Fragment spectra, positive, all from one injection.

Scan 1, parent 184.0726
60.081 11 C3H10N+
71.013 2
86.096 56 C5H12N+ (loss of H3PO4)
97.101 3
98.984 3 H4O4P+ (loss of C5H11N)
125.000 37 C2H6O4P+ (loss of C3H9N)
184.073 100 C5H15NO4P+ precursor
Annotation: The ion is C5H15NO4P+. tR 6.8 min.

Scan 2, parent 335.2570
55.055 23 C4H7+
57.070 14 C4H9+
67.055 48 C5H7+
69.070 53 C5H9+
71.086 15 C5H11+
79.054 51 C6H7+
81.034 34 C5H5O+
81.070 62 C6H9+
83.049 13 C5H7O+
83.086 50 C6H11+
91.054 29 C7H7+
93.070 65 C7H9+
95.049 47 C6H7O+
95.085 26 C7H11+
99.080 11 C6H11O+
105.070 35 C8H9+
107.049 55 C7H7O+
107.085 35 C8H11+
109.065 39 C7H9O+
109.101 27 C8H13+
111.080 25 C7H11O+
119.085 24 C9H11+
121.101 38 C9H13+
131.085 14 C10H11+
133.101 33 C10H13+
135.043 46 C8H7O2+
137.060 14 C8H9O2+
149.132 33 C11H17+
151.112 67 C10H15O+
189.111 24
191.143 31 C13H19O+
201.165 11
275.236 21 C19H31O+ (loss of C2H4O2)
285.221 26 C20H29O+ (loss of CH6O2)
303.231 100 C20H31O2+ (loss of CH4O)
335.256 47 C21H35O3+ precursor
Annotation: The ion is C21H35O3+. tR 6.8 min.

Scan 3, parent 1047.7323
86.096 14 C5H12N+
104.107 98 C5H14NO+
184.073 100 C5H15NO4P+
506.360 6
524.370 33
Annotation: The ion is C52H109N2O14P2+. Class: Glycerophospholipids. tR 6.9 min.

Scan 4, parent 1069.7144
86.096 14 C5H12N+
104.107 100 C5H14NO+
146.982 6 C2H5NaO4P+
184.073 11
487.279 22
546.356 19
Annotation: The ion is C52H108N2NaO14P2+. Class: Glycerophospholipids. tR 6.9 min.

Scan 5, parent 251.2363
55.018 16 C3H3O+
55.055 15 C4H7+
57.034 24 C3H5O+
57.070 20 C4H9+
67.055 29 C5H7+
69.070 44 C5H9+
71.049 4 C4H7O+
71.086 18 C5H11+
79.054 9 C6H7+
81.070 50 C6H9+
83.049 8 C5H7O+
83.086 28 C6H11+
85.065 6 C5H9O+
93.070 14 C7H9+
95.085 76 C7H11+
97.065 7 C6H9O+
97.101 13 C7H13+
107.085 12 C8H11+
109.101 32 C8H13+
121.101 19 C9H13+
123.116 7 C9H15+
135.117 19 C10H15+
141.127 10 C9H17O+
151.148 7 C11H19+
153.127 40 C10H17O+ (loss of C7H14)
169.158 69 C11H21O+ (loss of C6H10)
233.226 7 C17H29+ (loss of H2O)
251.236 100 C17H31O+ precursor
Annotation: Likely formula C17H30O ([M+H]+, ion C17H31O+). Class: Organooxygen compounds. tR 6.9 min.
Possible structures for C17H30O [M+H]+ (probability): 11% CCCCCCCCC(=O)C=CC1CCCCC1 (in silico); 89% none of these

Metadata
Species: Mus musculus
Acquired on: Q Exactive
Preparation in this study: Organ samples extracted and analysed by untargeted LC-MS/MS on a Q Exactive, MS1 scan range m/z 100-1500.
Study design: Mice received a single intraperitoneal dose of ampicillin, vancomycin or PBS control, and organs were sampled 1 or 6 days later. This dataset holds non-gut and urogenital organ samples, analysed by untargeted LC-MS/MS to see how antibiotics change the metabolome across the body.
Sex: female
Dataset: ABX 3D Mouse Plates 22-28
